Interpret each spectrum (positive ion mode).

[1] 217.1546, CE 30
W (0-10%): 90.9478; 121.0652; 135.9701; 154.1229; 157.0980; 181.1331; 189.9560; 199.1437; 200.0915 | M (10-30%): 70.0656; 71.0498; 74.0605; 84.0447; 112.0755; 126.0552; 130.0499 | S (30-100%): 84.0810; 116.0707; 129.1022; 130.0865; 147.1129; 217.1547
Ion C10H21N2O3+, likely [M+H]+ of C10H20N2O3; structure open. Class: Carboxylic acids and derivatives. (p = 0.92). It comes off at 1.6 min.
Peak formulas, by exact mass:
  217.1547 C10H21N2O3+ (precursor)
  199.1437 C10H19N2O2+ (loss of H2O)
  181.1331 C10H17N2O+ (loss of 2 H2O)
  157.0980 C7H13N2O2+ (loss of C3H8O)
  154.1229 C9H16NO+ (loss of CH5NO2)
  147.1129 C6H15N2O2+ (loss of C4H6O)
  130.0865 C6H12NO2+ (loss of C4H9NO)
  130.0499 C5H8NO3+ (loss of C5H13N)
  129.1022 C6H13N2O+ (loss of C4H8O2)
  121.0652 C8H9O+ (loss of C2H12N2O2)
  116.0707 C5H10NO2+ (loss of C5H11NO)
  112.0755 C6H10NO+ (loss of C4H11NO2)
  84.0810 C5H10N+ (loss of C5H11NO3)
  84.0447 C4H6NO+ (loss of C6H15NO2)
  74.0605 C3H8NO+ (loss of C7H13NO2)
  71.0498 C4H7O+ (loss of C6H14N2O2)
  70.0656 C4H8N+ (loss of C6H13NO3)
Structure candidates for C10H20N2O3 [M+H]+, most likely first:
  Lys-C4:0, CCCC(=O)NC(CCCCN)C(=O)O, p=0.30
  Ornithine-C5:0, CCCCC(=O)NC(CCCN)C(=O)O, p=0.03
  not listed, p=0.67

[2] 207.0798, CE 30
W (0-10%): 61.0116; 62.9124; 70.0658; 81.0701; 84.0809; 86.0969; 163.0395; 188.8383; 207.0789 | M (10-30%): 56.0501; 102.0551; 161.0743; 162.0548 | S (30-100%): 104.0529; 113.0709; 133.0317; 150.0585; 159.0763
Putatively Glycyl-dl-methionine (C7H14N2O3S, [M+H]+): CSCCC(NC(=O)CN)C(=O)O. It comes off at 1.6 min.
Peak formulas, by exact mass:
  207.0789 C7H15N2O3S+ (precursor)
  161.0743 C6H13N2OS+ (loss of CH2O2)
  159.0763 C6H11N2O3+ (loss of CH4S)
  150.0585 C5H12NO2S+ (*NC(CCSC)C(=O)O)
  133.0317 C5H9O2S+ (*C(CCSC)C(=O)O)
  113.0709 C5H9N2O+ (loss of C2H6O2S)
  104.0529 C4H10NS+ (loss of C3H5NO3)
  102.0551 C4H8NO2+ (loss of C3H7NOS)
  86.0969 C5H12N+ (loss of C2H3NO3S)
  84.0809 C5H10N+ (loss of C2H5NO3S)
  70.0658 C4H8N+ (loss of C3H7NO3S)
  61.0116 C2H5S+ (loss of C5H10N2O3)
  56.0501 C3H6N+ (loss of C4H9NO3S)

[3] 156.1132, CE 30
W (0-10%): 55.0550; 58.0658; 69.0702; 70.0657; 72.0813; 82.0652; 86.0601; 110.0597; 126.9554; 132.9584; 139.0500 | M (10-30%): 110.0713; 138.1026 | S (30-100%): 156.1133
Ion C7H14N3O+, likely [M+H]+ of C7H13N3O; structure open. (p = 0.92). It comes off at 1.6 min.
Peak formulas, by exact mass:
  156.1133 C7H14N3O+ (precursor)
  138.1026 C7H12N3+ (loss of H2O)
  110.0713 C5H8N3+ (loss of C2H6O)
  110.0597 C6H8NO+ (loss of CH6N2)
  86.0601 C4H8NO+ (loss of C3H6N2)
  82.0652 C5H8N+ (loss of C2H6N2O)
  72.0813 C4H10N+ (loss of C3H4N2O)
  70.0657 C4H8N+ (loss of C3H6N2O)
  69.0702 C5H9+ (loss of C2H5N3O)
  58.0658 C3H8N+ (loss of C4H6N2O)
  55.0550 C4H7+ (loss of C3H7N3O)

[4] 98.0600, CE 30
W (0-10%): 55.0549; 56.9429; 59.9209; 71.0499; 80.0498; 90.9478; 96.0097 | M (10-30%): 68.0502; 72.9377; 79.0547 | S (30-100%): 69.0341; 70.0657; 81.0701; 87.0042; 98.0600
The ion is C5H8NO+. (p = 0.94). It comes off at 1.6 min.
Peak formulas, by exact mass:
  98.0600 C5H8NO+ (precursor)
  80.0498 C5H6N+ (loss of H2O)
  71.0499 C4H7O+ (loss of HCN)
  70.0657 C4H8N+ (loss of CO)
  69.0341 C4H5O+ (loss of CH3N)
  68.0502 C4H6N+ (loss of CH2O)
  55.0549 C4H7+ (loss of HNCO)

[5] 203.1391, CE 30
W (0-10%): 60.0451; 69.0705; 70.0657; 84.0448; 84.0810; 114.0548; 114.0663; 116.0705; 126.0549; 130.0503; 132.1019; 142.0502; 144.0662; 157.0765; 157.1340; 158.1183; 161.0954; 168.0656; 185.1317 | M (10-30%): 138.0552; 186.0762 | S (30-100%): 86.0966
Ion C9H19N2O3+, likely [M+H]+ of C9H18N2O3; structure open. (p = 0.94). It comes off at 1.6 min.
Peak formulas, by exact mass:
  158.1183 C8H16NO2+ (loss of CH3NO)
  132.1019 C6H14NO2+ (loss of C3H5NO)
  126.0549 C6H8NO2+ (loss of C3H11NO)
  116.0705 C5H10NO2+ (loss of C4H9NO)
  114.0548 C5H8NO2+ (loss of C4H11NO)
  86.0966 C5H12N+ (loss of C4H7NO3)
  84.0810 C5H10N+ (loss of C4H9NO3)
  84.0448 C4H6NO+ (loss of C5H13NO2)
  69.0705 C5H9+ (loss of C4H10N2O3)
  60.0451 C2H6NO+ (loss of C7H13NO2)
Structure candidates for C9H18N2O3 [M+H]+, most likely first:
  Leu-ala, CC(C)CC(N)C(=O)NC(C)C(=O)O, p=0.21
  H-ile-ala-oh, CCC(C)C(N)C(=O)NC(C)C(=O)O, p=0.06
  not listed, p=0.73

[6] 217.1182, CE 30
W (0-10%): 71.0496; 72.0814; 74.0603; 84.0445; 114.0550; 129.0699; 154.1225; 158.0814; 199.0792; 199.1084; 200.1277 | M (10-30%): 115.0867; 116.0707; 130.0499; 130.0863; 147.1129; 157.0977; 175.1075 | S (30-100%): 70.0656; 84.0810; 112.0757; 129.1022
[M+H]+ of C9H16N2O4. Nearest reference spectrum 2,5-Bis(acetylamino)pentanoic acid, C(CCCNC(C)=O)(NC(C)=O)C(=O)O; the fit is partial, so an isomer is as likely. It comes off at 1.7 min.
Peak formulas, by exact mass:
  199.1084 C9H15N2O3+ (loss of H2O)
  175.1075 C7H15N2O3+ (loss of C2H2O)
  158.0814 C7H12NO3+ (loss of C2H5NO)
  157.0977 C7H13N2O2+ (loss of C2H4O2)
  130.0863 C6H12NO2+ (loss of C3H5NO2)
  129.1022 C6H13N2O+ (loss of C3H4O3)
  116.0707 C5H10NO2+ (loss of C4H7NO2)
  115.0867 C5H11N2O+ (loss of C4H6O3)
  114.0550 C5H8NO2+ (loss of C4H9NO2)
  112.0757 C6H10NO+ (loss of C3H7NO3)
  84.0810 C5H10N+ (loss of C4H7NO4)
  72.0814 C4H10N+ (loss of C5H7NO4)
  70.0656 C4H8N+ (loss of C5H9NO4)

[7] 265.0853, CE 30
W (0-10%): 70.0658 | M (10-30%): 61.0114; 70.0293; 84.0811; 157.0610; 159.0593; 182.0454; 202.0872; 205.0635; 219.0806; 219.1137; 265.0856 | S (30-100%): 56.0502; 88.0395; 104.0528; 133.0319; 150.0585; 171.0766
Ion C9H17N2O5S+, likely [M+H]+ of C9H16N2O5S; structure open. (p = 0.97). It comes off at 1.8 min.
Peak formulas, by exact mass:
  265.0856 C9H17N2O5S+ (precursor)
  219.0806 C8H15N2O3S+ (loss of CH2O2)
  205.0635 C7H13N2O3S+ (loss of C2H4O2)
  182.0454 C8H8NO4+ (loss of CH9NOS)
  171.0766 C7H11N2O3+ (loss of C2H6O2S)
  159.0593 C6H11N2OS+ (loss of C3H6O4)
  157.0610 C6H9N2O3+ (loss of C3H8O2S)
  150.0585 C5H12NO2S+ (loss of C4H5NO3)
  133.0319 C5H9O2S+ (loss of C4H8N2O3)
  104.0528 C4H10NS+ (loss of C5H7NO5)
  88.0395 C3H6NO2+ (loss of C6H11NO3S)
  84.0811 C5H10N+ (loss of C4H7NO5S)
  70.0658 C4H8N+ (loss of C5H9NO5S)
  70.0293 C3H4NO+ (loss of C6H13NO4S)
  61.0114 C2H5S+
  56.0502 C3H6N+
Structure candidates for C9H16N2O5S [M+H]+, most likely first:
  Asp-Met, CSCCC(NC(=O)C(N)CC(=O)O)C(=O)O, p=0.47
  not listed, p=0.53

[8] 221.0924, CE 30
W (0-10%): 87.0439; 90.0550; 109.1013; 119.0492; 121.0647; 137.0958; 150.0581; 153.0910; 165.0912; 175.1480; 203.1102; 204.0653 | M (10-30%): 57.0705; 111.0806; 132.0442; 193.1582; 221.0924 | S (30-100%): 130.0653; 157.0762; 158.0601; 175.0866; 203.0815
The ion is C11H13N2O3+. (p = 1.00). It comes off at 1.8 min.
Peak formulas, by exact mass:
  221.0924 C11H13N2O3+ (precursor)
  204.0653 C11H10NO3+ (loss of NH3)
  203.0815 C11H11N2O2+ (loss of H2O)
  175.0866 C10H11N2O+ (loss of CH2O2)
  165.0912 C10H13O2+ (loss of CN2O)
  158.0601 C10H8NO+ (loss of CH5NO2)
  157.0762 C10H9N2+ (loss of CH2O2 + H2O)
  153.0910 C9H13O2+ (loss of C2N2O)
  137.0958 C9H13O+ (loss of C2N2O2)
  132.0442 C8H6NO+ (loss of C3H7NO2)
  130.0653 C9H8N+ (loss of C2H5NO3)
  121.0647 C8H9O+ (loss of C3H4N2O2)
  119.0492 C8H7O+ (loss of C3H6N2O2)
  111.0806 C7H11O+ (loss of C4H2N2O2)
  109.1013 C8H13+ (loss of C3N2O3)
  90.0550 C3H8NO2+ (loss of C8H5NO)
  87.0439 C4H7O2+ (loss of C7H6N2O)
  57.0705 C4H9+ (loss of C7H4N2O3)

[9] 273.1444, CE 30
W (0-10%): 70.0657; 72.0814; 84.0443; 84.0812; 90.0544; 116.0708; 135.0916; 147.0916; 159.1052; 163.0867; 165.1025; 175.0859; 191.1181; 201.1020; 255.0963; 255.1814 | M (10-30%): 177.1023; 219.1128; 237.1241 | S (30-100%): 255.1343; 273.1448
Ion C12H21N2O5+, likely [M+H]+ of C12H20N2O5; structure open. (p = 0.96). It comes off at 1.8 min.
Peak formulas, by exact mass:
  273.1448 C12H21N2O5+ (precursor)
  255.1343 C12H19N2O4+ (loss of H2O)
  237.1241 C12H17N2O3+ (loss of 2 H2O)
  219.1128 C12H15N2O2+ (loss of 3 H2O)
  201.1020 C12H13N2O+ (loss of H8O4)
  191.1181 C11H15N2O+ (loss of CH6O4)
  177.1023 C10H13N2O+ (loss of C2H8O4)
  175.0859 C10H11N2O+ (loss of C2H10O4)
  165.1025 C9H13N2O+ (loss of C3H8O4)
  163.0867 C9H11N2O+ (loss of C3H10O4)
  147.0916 C9H11N2+ (loss of C3H10O5)
  135.0916 C8H11N2+ (loss of C4H10O5)
  116.0708 C5H10NO2+ (loss of C7H11NO3)
  90.0544 C3H8NO2+ (loss of C9H13NO3)
  84.0812 C5H10N+ (loss of C7H11NO5)
  84.0443 C4H6NO+ (loss of C8H15NO4)
  72.0814 C4H10N+
  70.0657 C4H8N+
Structure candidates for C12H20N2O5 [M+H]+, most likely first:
  4-[5-(3,4-dihydroxybutyl)pyrazin-2-yl]butane-1,2,3-triol, OCC(O)CCc1cnc(CC(O)C(O)CO)cn1, p=0.22
  1-[6-(4-hydroxybutyl)pyrazin-2-yl]butane-1,2,3,4-tetrol, OCCCCc1cncc(C(O)C(O)C(O)CO)n1, p=0.06
  4-[6-(2,3-dihydroxybutyl)pyrazin-2-yl]butane-1,2,3-triol, CC(O)C(O)Cc1cncc(CC(O)C(O)CO)n1, p=0.04
  4-[5-(2,3-dihydroxybutyl)pyrazin-2-yl]butane-1,2,3-triol, CC(O)C(O)Cc1cnc(CC(O)C(O)CO)cn1, p=0.03
  not listed, p=0.65

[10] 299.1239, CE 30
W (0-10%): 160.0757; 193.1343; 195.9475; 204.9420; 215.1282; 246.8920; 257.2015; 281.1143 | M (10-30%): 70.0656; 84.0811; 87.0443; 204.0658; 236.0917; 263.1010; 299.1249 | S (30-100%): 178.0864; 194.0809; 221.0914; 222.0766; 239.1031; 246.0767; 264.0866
The ion is C13H19N2O6+. (p = 0.94). It comes off at 1.8 min.
Peak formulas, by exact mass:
  299.1249 C13H19N2O6+ (precursor)
  281.1143 C13H17N2O5+ (loss of H2O)
  264.0866 C13H14NO5+ (loss of H2O + NH3)
  246.0767 C13H12NO4+ (loss of 2 H2O + NH3)
  239.1031 C11H15N2O4+ (loss of C2H4O2)
  236.0917 C12H14NO4+ (loss of CH5NO2)
  222.0766 C11H12NO4+ (loss of C2H7NO2)
  221.0914 C11H13N2O3+ (loss of C2H6O3)
  215.1282 C11H19O4+ (loss of C2N2O2)
  204.0658 C11H10NO3+ (loss of C2H9NO3)
  194.0809 C10H12NO3+ (loss of C3H7NO3)
  193.1343 C11H17N2O+ (loss of C2H2O5)
  178.0864 C10H12NO2+ (loss of C3H7NO4)
  160.0757 C10H10NO+ (loss of C3H9NO5)
  87.0443 C4H7O2+
  84.0811 C5H10N+
  70.0656 C4H8N+

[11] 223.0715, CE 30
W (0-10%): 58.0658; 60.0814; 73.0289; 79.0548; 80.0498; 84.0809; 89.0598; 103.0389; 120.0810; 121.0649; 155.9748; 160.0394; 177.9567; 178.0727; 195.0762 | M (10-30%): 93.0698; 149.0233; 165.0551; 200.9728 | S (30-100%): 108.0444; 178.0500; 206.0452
Ion C10H11N2O4+, likely [M+H]+ of C10H10N2O4; structure open. (p = 0.73). It comes off at 2.1 min.
Peak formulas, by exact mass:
  206.0452 C10H8NO4+ (loss of NH3)
  195.0762 C9H11N2O3+ (loss of CO)
  178.0500 C9H8NO3+ (loss of CH3NO)
  165.0551 C9H9O3+ (loss of CH2N2O)
  160.0394 C9H6NO2+ (loss of CH5NO2)
  149.0233 C8H5O3+ (loss of C2H6N2O)
  121.0649 C8H9O+ (loss of C2H2N2O3)
  120.0810 C8H10N+ (loss of C2HNO4)
  108.0444 C6H6NO+ (loss of C4H5NO3)
  103.0389 C4H7O3+ (loss of C6H4N2O)
  93.0698 C7H9+ (loss of C3H2N2O4)
  80.0498 C5H6N+ (loss of C5H5NO4)
  79.0548 C6H7+ (loss of C4H4N2O4)
  73.0289 C3H5O2+ (loss of C7H6N2O2)

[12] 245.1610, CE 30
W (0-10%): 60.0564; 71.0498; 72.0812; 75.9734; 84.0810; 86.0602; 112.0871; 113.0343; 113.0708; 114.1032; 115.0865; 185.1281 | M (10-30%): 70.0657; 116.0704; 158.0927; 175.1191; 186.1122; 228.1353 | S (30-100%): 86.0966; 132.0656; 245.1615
Ion C10H21N4O3+, likely [M+H]+ of C10H20N4O3; structure open. (p = 0.85). It comes off at 2.1 min.
Peak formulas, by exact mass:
  245.1615 C10H21N4O3+ (precursor)
  186.1122 C9H16NO3+ (loss of CH5N3)
  185.1281 C9H17N2O2+ (loss of CH4N2O)
  175.1191 C6H15N4O2+ (loss of C4H6O)
  158.0927 C6H12N3O2+ (loss of C4H9NO)
  132.0656 C5H10NO3+ (loss of C5H11N3)
  116.0704 C5H10NO2+ (loss of C5H11N3O)
  115.0865 C5H11N2O+ (loss of C5H10N2O2)
  114.1032 C5H12N3+ (loss of C5H9NO3)
  113.0708 C5H9N2O+ (loss of C5H12N2O2)
  113.0343 C4H5N2O2+ (loss of C6H16N2O)
  112.0871 C5H10N3+ (loss of C5H11NO3)
  86.0966 C5H12N+ (loss of C5H9N3O3)
  86.0602 C4H8NO+ (loss of C6H13N3O2)
  84.0810 C5H10N+ (loss of C5H11N3O3)
  72.0812 C4H10N+ (loss of C6H11N3O3)
  71.0498 C4H7O+ (loss of C6H14N4O2)
  70.0657 C4H8N+ (loss of C6H13N3O3)

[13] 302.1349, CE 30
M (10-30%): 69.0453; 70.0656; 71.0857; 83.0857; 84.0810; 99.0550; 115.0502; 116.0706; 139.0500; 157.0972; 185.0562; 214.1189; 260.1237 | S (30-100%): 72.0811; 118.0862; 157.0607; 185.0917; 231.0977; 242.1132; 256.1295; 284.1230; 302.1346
The ion is C12H20N3O6+. (p = 0.96). It comes off at 2.2 min.
Peak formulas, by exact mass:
  302.1346 C12H20N3O6+ (precursor)
  284.1230 C12H18N3O5+ (loss of H2O)
  260.1237 C10H18N3O5+ (loss of C2H2O)
  256.1295 C11H18N3O4+ (loss of CH2O2)
  242.1132 C10H16N3O4+ (loss of C2H4O2)
  231.0977 C9H15N2O5+ (loss of C3H5NO)
  214.1189 C9H16N3O3+ (loss of C3H4O3)
  185.0917 C8H13N2O3+ (loss of C4H7NO3)
  185.0562 C7H9N2O4+ (loss of C5H11NO2)
  157.0972 C7H13N2O2+ (loss of C5H7NO4)
  157.0607 C6H9N2O3+ (loss of C6H11NO3)
  139.0500 C6H7N2O2+ (loss of C6H13NO4)
  118.0862 C5H12NO2+ (loss of C7H8N2O4)
  116.0706 C5H10NO2+ (loss of C7H10N2O4)
  115.0502 C4H7N2O2+ (loss of C8H13NO4)
  99.0550 C4H7N2O+
  84.0810 C5H10N+
  83.0857 C6H11+
  72.0811 C4H10N+
  71.0857 C5H11+
  70.0656 C4H8N+
  69.0453 C3H5N2+
Structure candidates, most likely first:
  CC(=O)C(=O)NC(CC(N)=O)C(=O)NC(C(=O)O)C(C)C as [M+H]+ (in silico), p=0.07
  Asp-Ser-Val, CC(C)C(NC(=O)C(CO)NC(=O)C(N)CC(=O)O)C(=O)O as [M+H-H2O]+, p=0.05
  C=C(N)C(=O)NC(CC(=O)O)C(=O)NC(C(=O)O)C(C)C as [M+H]+ (in silico), p=0.04
  not listed, p=0.84

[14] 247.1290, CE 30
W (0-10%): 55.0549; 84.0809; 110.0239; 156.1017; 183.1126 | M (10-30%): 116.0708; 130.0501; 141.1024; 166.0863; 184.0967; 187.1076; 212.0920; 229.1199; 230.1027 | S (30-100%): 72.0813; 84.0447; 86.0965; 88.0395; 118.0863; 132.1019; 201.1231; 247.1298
Ion C10H19N2O5+, likely [M+H]+ of C10H18N2O5; structure open. (p = 0.99). It comes off at 2.3 min.
Peak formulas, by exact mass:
  247.1298 C10H19N2O5+ (precursor)
  230.1027 C10H16NO5+ (loss of NH3)
  212.0920 C10H14NO4+ (loss of H2O + NH3)
  201.1231 C9H17N2O3+ (loss of CH2O2)
  187.1076 C8H15N2O3+ (loss of C2H4O2)
  184.0967 C9H14NO3+ (loss of CH5NO2)
  183.1126 C9H15N2O2+ (loss of CH2O2 + H2O)
  166.0863 C9H12NO2+ (loss of CH7NO3)
  156.1017 C8H14NO2+ (loss of C2H5NO3)
  141.1024 C7H13N2O+ (loss of C3H6O4)
  132.1019 C6H14NO2+ (loss of C4H5NO3)
  130.0501 C5H8NO3+ (loss of C5H11NO2)
  118.0863 C5H12NO2+ (loss of C5H7NO3)
  116.0708 C5H10NO2+ (loss of C5H9NO3)
  110.0239 C5H4NO2+ (loss of C5H15NO3)
  88.0395 C3H6NO2+ (loss of C7H13NO3)
  86.0965 C5H12N+ (loss of C5H7NO5)
  84.0809 C5H10N+ (loss of C5H9NO5)
  84.0447 C4H6NO+ (loss of C6H13NO4)
  72.0813 C4H10N+ (loss of C6H9NO5)
  55.0549 C4H7+ (loss of C6H12N2O5)
Structure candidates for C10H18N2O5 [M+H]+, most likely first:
  gamma-glutamylvaline, CC(C)C(NC(=O)CCC(N)C(=O)O)C(=O)O, p=0.25
  H-glu-val-oh, CC(C)C(NC(=O)C(N)CCC(=O)O)C(=O)O, p=0.07
  Asp-Ile, CCC(C)C(NC(=O)C(N)CC(=O)O)C(=O)O, p=0.05
  2-amino-5-[[(1S)-1-carboxybutyl]amino]-5-oxopentanoic acid, CCCC(NC(=O)CCC(N)C(=O)O)C(=O)O, p=0.04
  not listed, p=0.59

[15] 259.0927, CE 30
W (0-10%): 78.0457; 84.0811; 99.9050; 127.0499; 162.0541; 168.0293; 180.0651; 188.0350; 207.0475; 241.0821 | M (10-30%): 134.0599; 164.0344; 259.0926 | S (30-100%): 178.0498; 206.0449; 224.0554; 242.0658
The ion is C10H15N2O6+. (p = 1.00). It comes off at 2.4 min.
Peak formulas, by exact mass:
  259.0926 C10H15N2O6+ (precursor)
  242.0658 C10H12NO6+ (loss of NH3)
  241.0821 C10H13N2O5+ (loss of H2O)
  224.0554 C10H10NO5+ (loss of H2O + NH3)
  206.0449 C10H8NO4+ (loss of 2 H2O + NH3)
  188.0350 C10H6NO3+ (loss of H9NO3)
  180.0651 C9H10NO3+ (loss of CH5NO3)
  178.0498 C9H8NO3+ (loss of CH7NO3)
  168.0293 C7H6NO4+ (loss of C3H9NO2)
  164.0344 C8H6NO3+ (loss of C2H9NO3)
  162.0541 C9H8NO2+ (loss of CH7NO4)
  134.0599 C8H8NO+ (loss of C2H7NO5)
  127.0499 C5H7N2O2+ (loss of C5H8O4)
  84.0811 C5H10N+ (loss of C5H5NO6)
Structure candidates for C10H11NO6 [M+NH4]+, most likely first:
  O=C(O)c1cccc(O)c1NC(CO)C(=O)O (in silico), p=0.16
  not listed, p=0.84

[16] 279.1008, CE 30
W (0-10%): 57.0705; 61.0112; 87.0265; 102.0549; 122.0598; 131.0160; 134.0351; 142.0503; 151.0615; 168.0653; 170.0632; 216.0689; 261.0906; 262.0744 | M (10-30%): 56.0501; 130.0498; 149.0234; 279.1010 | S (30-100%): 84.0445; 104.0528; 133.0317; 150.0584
Level 2: gamma-Glutamylmethionine | C10H18N2O5S | [M+H]+ | C(CSC)C(NC(=O)CCC(N)C(=O)O)C(=O)O. It comes off at 2.4 min.
Peak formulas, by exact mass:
  279.1010 C10H19N2O5S+ (precursor)
  262.0744 C10H16NO5S+ (loss of NH3)
  261.0906 C10H17N2O4S+ (loss of H2O)
  216.0689 C9H14NO3S+ (loss of CH5NO2)
  170.0632 C8H12NOS+ (loss of C2H7NO4)
  168.0653 C8H10NO3+ (loss of C2H9NO2S)
  150.0584 C5H12NO2S+ (*NC(CCSC)C(=O)O)
  133.0317 C5H9O2S+ (*C(CCSC)C(=O)O)
  131.0160 C5H7O2S+ (loss of C5H12N2O3)
  130.0498 C5H8NO3+ (*C(=O)CCC(N)C(=O)O)
  122.0598 C7H8NO+ (loss of C3H11NO4S)
  104.0528 C4H10NS+ (loss of C6H9NO5)
  102.0549 C4H8NO2+ (*CCC(N)C(=O)O)
  87.0265 C4H7S+ (loss of C6H12N2O5)
  84.0445 C4H6NO+ (loss of C6H13NO4S)
  61.0112 C2H5S+
  56.0501 C3H6N+

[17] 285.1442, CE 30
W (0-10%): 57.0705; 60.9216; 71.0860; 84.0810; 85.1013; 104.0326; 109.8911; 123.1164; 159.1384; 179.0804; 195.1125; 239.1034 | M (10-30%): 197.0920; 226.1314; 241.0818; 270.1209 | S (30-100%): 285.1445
C13H20N2O5, [M+H]+: Palythene or an isomer (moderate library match). CC=CNC1=C(OC)C(=NCC(=O)O)CC(O)(CO)C1 Could also be CCC=NC1=C(OC)C(=NCC(=O)O)CC(O)(CO)C1. It comes off at 2.6 min.
Peak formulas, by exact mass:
  285.1445 C13H21N2O5+ (precursor)
  270.1209 C12H18N2O5+•
  241.0818 C10H13N2O5+ (loss of C3H8)
  239.1034 C11H15N2O4+ (loss of C2H6O)
  226.1314 C11H18N2O3+•
  197.0920 C9H13N2O3+ (loss of C4H8O2)
  195.1125 C10H15N2O2+ (loss of C3H6O3)

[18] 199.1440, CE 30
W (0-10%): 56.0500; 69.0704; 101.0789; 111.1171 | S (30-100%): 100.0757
The ion is C10H19N2O2+. (p = 0.99). It comes off at 2.6 min.
Peak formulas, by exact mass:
  100.0757 C5H10NO+ (loss of C5H9NO)

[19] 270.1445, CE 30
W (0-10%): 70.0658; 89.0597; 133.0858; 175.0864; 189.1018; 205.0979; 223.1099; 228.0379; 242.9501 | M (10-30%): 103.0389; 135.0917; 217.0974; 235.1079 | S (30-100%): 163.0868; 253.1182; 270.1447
Best ion formula, uncertain: C12H20N3O4+. (p = 0.70). It comes off at 2.7 min.
Peak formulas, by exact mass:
  270.1447 C12H20N3O4+ (precursor)
  253.1182 C12H17N2O4+ (loss of NH3)
  235.1079 C12H15N2O3+ (loss of H2O + NH3)
  217.0974 C12H13N2O2+ (loss of 2 H2O + NH3)
  205.0979 C11H13N2O2+ (loss of CH7NO2)
  189.1018 C11H13N2O+ (loss of CH7NO3)
  175.0864 C10H11N2O+ (loss of C2H9NO3)
  163.0868 C9H11N2O+ (loss of C3H9NO3)
  135.0917 C8H11N2+ (loss of C4H9NO4)
  103.0389 C4H7O3+ (loss of C8H13N3O)
  89.0597 C4H9O2+ (loss of C8H11N3O2)
  70.0658 C4H8N+

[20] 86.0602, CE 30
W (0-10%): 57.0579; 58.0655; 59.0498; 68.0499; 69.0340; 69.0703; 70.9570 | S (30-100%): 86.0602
Ion C4H8NO+, likely [M+H]+ of C4H7NO; structure open. (p = 0.92). It comes off at 2.9 min.
Peak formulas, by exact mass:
  86.0602 C4H8NO+ (precursor)
  69.0340 C4H5O+ (loss of NH3)
  68.0499 C4H6N+ (loss of H2O)
  59.0498 C3H7O+ (loss of HCN)
  58.0655 C3H8N+ (loss of CO)
Structure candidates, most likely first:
  2-Pyrrolidinone, OC1=NCCC1 as [M+H]+, p=0.12
  gamma-Aminobutyric acid, NCCCC(=O)O as [M+H-H2O]+, p=0.04
  not listed, p=0.84

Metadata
Mass spectrometer: Thermo Scientific Q Exactive Plus
Repository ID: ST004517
